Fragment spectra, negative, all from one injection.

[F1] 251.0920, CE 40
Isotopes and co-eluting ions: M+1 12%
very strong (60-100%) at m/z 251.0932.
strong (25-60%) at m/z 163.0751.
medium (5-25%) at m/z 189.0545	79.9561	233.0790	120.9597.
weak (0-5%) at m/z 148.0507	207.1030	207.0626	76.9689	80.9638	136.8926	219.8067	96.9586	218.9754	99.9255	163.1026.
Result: No confident match or formula. Retention time: 7.0 min.

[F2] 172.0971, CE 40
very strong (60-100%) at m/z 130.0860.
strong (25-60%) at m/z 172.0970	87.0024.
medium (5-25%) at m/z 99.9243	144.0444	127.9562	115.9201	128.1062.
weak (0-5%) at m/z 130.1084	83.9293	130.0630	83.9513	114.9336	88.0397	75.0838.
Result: Ion C8H14NO3-, likely [M-H]- of C8H15NO3; structure open. Class: Carboxylic acids and derivatives. Retention time: 7.1 min.
Ranked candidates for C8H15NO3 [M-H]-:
- N-acetyl-l-leucine, CC(=O)NC(CC(C)C)C(=O)O, p=0.38
- N-Acetyl-allo-isoleucine, CCC(C)C(NC(C)=O)C(=O)O, p=0.06
- N-acetyl-d-norleucine, CCCCC(NC(C)=O)C(=O)O, p=0.04
- none of these, p=0.52
Peaks:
- 128.1062 C7H14NO- loss of CO2
- 130.0860 C6H12NO2- loss of C2H2O
- 172.0970 C8H14NO3- (precursor)

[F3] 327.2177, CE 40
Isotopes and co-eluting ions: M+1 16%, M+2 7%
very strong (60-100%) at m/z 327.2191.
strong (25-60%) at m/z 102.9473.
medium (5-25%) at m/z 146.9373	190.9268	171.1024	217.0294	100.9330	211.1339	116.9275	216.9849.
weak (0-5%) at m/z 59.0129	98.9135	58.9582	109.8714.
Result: No confident match or formula. Retention time: 7.1 min.

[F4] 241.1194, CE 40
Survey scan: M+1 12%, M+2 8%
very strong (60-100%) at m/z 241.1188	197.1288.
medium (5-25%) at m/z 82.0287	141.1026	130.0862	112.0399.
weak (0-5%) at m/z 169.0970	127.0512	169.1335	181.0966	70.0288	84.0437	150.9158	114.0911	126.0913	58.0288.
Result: Ion C11H17N2O4-, likely [M-H]- of C11H18N2O4; structure open. Retention time: 7.0 min.
Ranked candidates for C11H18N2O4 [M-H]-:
- Pyroglutamylleucine, CC(C)CC(NC(=O)C1CCC(=O)N1)C(=O)O, p=0.41
- PyroglutamylIsoleucine, CCC(C)C(NC(=O)C1CCC(=O)N1)C(=O)O, p=0.28
- 2-[(5-oxopyrrolidine-2-carbonyl)amino]hexanoic acid, CCCCC(NC(=O)C1CCC(=O)N1)C(=O)O, p=0.05
- none of these, p=0.26
Peaks:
- 82.0287 C4H4NO-
- 112.0399 C5H6NO2-
- 127.0512 C5H7N2O2-
- 130.0862 C6H12NO2-
- 141.1026 C7H13N2O-
- 169.0970 C8H13N2O2- loss of C3H4O2
- 197.1288 C10H17N2O2- loss of CO2
- 241.1188 C11H17N2O4- (precursor)

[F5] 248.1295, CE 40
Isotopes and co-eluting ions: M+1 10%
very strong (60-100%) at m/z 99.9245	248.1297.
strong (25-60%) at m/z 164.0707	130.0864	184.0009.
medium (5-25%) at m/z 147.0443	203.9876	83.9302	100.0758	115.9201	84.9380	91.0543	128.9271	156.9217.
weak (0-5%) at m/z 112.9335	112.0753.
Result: No annotation. Retention time: 7.1 min.

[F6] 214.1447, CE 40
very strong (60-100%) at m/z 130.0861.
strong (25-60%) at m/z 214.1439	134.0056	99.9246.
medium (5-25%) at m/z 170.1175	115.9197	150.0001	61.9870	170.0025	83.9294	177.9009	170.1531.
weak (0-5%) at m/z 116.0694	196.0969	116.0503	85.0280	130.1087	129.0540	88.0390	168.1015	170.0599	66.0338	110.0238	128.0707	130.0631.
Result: Ion C11H20NO3-, likely [M-H]- of C11H21NO3; structure open. Retention time: 7.0 min.
Ranked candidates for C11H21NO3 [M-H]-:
- 4-methyl-2-(pentanoylamino)pentanoic acid, CCCCC(=O)NC(CC(C)C)C(=O)O (in silico), p=0.07
- Val-C6:0, CCCCCC(=O)NC(C(=O)O)C(C)C, p=0.04
- none of these, p=0.89
Peaks:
- 116.0694 C5H10NO2- loss of C6H10O
- 130.0861 C6H12NO2- loss of C5H8O
- 170.1175 C9H16NO2- loss of C2H4O
- 170.1531 C10H20NO- loss of CO2
- 214.1439 C11H20NO3- (precursor)

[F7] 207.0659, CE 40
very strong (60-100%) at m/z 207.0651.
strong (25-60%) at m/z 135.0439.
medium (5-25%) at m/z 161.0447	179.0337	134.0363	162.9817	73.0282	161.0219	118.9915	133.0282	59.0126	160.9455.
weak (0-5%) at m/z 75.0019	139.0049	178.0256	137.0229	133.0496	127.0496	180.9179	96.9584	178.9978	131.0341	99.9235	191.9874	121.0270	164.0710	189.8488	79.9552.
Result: Composition C11H11O4-; not identified further. Class: Cinnamic acids and derivatives. Retention time: 7.1 min.
Peaks:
- 59.0126 C2H3O2-
- 73.0282 C3H5O2-
- 131.0341 C5H7O4- loss of C6H4
- 133.0282 C8H5O2- loss of C3H6O2
- 135.0439 C8H7O2- loss of C3H4O2
- 137.0229 C7H5O3- loss of C4H6O
- 161.0219 C9H5O3- loss of C2H6O
- 179.0337 C9H7O4- loss of C2H4
- 207.0651 C11H11O4- (precursor)

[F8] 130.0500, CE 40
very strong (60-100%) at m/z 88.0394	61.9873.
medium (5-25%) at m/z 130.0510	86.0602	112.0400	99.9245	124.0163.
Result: Composition C5H8NO3-; not identified further. Class: Carboxylic acids and derivatives. Retention time: 7.1 min.
Peaks:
- 86.0602 C4H8NO- loss of CO2
- 88.0394 C3H6NO2- loss of C2H2O
- 112.0400 C5H6NO2- loss of H2O
- 130.0510 C5H8NO3- (precursor)

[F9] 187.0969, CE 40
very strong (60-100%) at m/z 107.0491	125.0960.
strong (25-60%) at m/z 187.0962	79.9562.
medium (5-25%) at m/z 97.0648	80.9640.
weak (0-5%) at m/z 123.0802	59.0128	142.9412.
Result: Ion C9H15O4-, likely [M-H]- of C9H16O4; structure open. Retention time: 7.1 min.
Ranked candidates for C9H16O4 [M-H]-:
- Azelaic acid, O=C(O)CCCCCCCC(=O)O, p=0.37
- 3-ethylheptanedioic acid, CCC(CCCC(=O)O)CC(=O)O, p=0.12
- 3,4-dimethylheptanedioic acid, CC(CCC(=O)O)C(C)CC(=O)O, p=0.10
- none of these, p=0.41
Peaks:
- 97.0648 C6H9O- loss of C3H6O3
- 107.0491 C7H7O- loss of C2H8O3
- 125.0960 C8H13O- loss of CH2O3
- 187.0962 C9H15O4- (precursor)

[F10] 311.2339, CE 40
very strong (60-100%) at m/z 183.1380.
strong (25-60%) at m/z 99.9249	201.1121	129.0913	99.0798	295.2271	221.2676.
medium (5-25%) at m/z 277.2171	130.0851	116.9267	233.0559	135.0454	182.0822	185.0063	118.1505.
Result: Unknown. Retention time: 7.1 min.

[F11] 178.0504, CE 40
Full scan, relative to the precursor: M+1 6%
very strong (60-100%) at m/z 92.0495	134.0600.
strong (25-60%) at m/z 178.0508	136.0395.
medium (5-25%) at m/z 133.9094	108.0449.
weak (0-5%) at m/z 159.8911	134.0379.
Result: Ion C9H8NO3-, likely [M-H]- of C9H9NO3; structure open. Retention time: 7.0 min.
Ranked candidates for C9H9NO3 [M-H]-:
- N-Acetylanthranilic acid, CC(=O)Nc1ccccc1C(=O)O, p=0.44
- 4-Acetamidobenzoic acid, CC(=O)Nc1ccc(C(=O)O)cc1, p=0.19
- none of these, p=0.37
Peaks:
- 92.0495 C6H6N- loss of C3H2O3
- 108.0449 C6H6NO- loss of C3H2O2
- 134.0600 C8H8NO- loss of CO2
- 136.0395 C7H6NO2- loss of C2H2O
- 178.0508 C9H8NO3- (precursor)

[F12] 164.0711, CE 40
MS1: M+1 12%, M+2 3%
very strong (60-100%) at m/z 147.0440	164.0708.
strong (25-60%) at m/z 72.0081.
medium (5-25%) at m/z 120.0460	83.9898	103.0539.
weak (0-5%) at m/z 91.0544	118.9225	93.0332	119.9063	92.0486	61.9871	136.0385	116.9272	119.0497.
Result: Composition C9H10NO2-; not identified further. Retention time: 7.1 min.
Peaks:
- 72.0081 C2H2NO2- loss of C7H8
- 91.0544 C7H7- loss of C2H3NO2
- 103.0539 C8H7- loss of CH3NO2
- 147.0440 C9H7O2- loss of NH3
- 164.0708 C9H10NO2- (precursor)

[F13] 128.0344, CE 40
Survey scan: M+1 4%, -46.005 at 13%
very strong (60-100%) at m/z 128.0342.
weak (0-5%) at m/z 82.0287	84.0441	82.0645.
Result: Composition C5H6NO3-; not identified further. Class: Carboxylic acids and derivatives. Retention time: 7.0 min.
Peaks:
- 82.0287 C4H4NO- loss of CH2O2
- 84.0441 C4H6NO- loss of CO2
- 128.0342 C5H6NO3- (precursor)

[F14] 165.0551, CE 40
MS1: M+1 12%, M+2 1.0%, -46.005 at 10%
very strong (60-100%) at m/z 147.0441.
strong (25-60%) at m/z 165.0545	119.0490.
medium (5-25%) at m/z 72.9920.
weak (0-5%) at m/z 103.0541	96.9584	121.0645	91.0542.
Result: [M-H]- of 3-phenyllactic acid (C9H10O3); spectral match. O=C(O)C(O)Cc1ccccc1 The spectrum does not separate it from Tropic acid (O=C(O)C(CO)c1ccccc1). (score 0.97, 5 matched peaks). Retention time: 7.0 min.
Peaks:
- 72.9920 C2HO3- loss of C7H8
- 91.0542 C7H7- loss of C2H2O3
- 103.0541 C8H7- loss of CH2O3
- 119.0490 C8H7O- loss of CH2O2
- 147.0441 C9H7O2- loss of H2O
- 165.0545 C9H9O3- (precursor)

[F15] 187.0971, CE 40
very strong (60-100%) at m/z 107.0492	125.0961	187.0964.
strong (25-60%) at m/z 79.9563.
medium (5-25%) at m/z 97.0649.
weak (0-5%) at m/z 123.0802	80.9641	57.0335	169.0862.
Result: Ion C9H15O4-, likely [M-H]- of C9H16O4; structure open. Retention time: 7.0 min.
Ranked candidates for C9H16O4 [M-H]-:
- Azelaic acid, O=C(O)CCCCCCCC(=O)O, p=0.37
- 3-ethylheptanedioic acid, CCC(CCCC(=O)O)CC(=O)O, p=0.12
- 3,4-dimethylheptanedioic acid, CC(CCC(=O)O)C(C)CC(=O)O, p=0.10
- none of these, p=0.41
Peaks:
- 97.0649 C6H9O- loss of C3H6O3
- 107.0492 C7H7O- loss of C2H8O3
- 123.0802 C8H11O- loss of CH2O2 + H2O
- 125.0961 C8H13O- loss of CH2O3
- 187.0964 C9H15O4- (precursor)

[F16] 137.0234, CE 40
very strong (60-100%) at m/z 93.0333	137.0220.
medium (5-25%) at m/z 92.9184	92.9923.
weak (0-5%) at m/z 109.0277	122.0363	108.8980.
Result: Ion C7H5O3-, likely [M-H]- of C7H6O3; structure open. Retention time: 7.1 min.
Peaks:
- 93.0333 C6H5O- loss of CO2
- 109.0277 C6H5O2- loss of CO
- 137.0220 C7H5O3- (precursor)

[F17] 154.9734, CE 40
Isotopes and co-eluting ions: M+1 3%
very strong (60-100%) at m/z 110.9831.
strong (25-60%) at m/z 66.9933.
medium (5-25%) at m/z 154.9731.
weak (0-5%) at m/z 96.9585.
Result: No confident match or formula. Retention time: 7.1 min.

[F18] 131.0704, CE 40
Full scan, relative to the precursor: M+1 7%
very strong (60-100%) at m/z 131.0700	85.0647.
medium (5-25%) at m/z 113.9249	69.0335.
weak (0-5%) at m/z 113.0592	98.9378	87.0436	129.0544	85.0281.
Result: Composition C6H11O3-; not identified further. Retention time: 7.1 min.
Peaks:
- 69.0335 C4H5O- loss of C2H6O2
- 85.0647 C5H9O- loss of CH2O2
- 131.0700 C6H11O3- (precursor)

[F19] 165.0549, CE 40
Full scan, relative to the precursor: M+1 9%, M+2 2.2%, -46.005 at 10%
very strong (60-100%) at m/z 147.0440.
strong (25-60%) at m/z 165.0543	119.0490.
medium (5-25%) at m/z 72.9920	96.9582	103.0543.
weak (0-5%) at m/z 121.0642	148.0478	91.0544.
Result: C9H10O3, seen as [M-H]-. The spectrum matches 3-phenyllactic acid, c1ccccc1CC(O)C(=O)O (MSI level 2). The spectrum does not separate it from Tropic acid (O=C(O)C(CO)c1ccccc1). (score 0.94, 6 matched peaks). Retention time: 7.1 min.
Peaks:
- 72.9920 C2HO3- loss of C7H8
- 91.0544 C7H7- loss of C2H2O3
- 103.0543 C8H7- loss of CH2O3
- 119.0490 C8H7O- loss of CH2O2
- 147.0440 C9H7O2- loss of H2O
- 165.0543 C9H9O3- (precursor)

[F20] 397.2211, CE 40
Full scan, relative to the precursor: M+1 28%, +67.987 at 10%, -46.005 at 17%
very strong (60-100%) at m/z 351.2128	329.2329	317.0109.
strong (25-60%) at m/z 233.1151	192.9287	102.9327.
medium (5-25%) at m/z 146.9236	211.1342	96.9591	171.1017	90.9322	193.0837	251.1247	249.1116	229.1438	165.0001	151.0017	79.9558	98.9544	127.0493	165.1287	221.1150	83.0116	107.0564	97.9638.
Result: Unassigned. Retention time: 7.0 min.
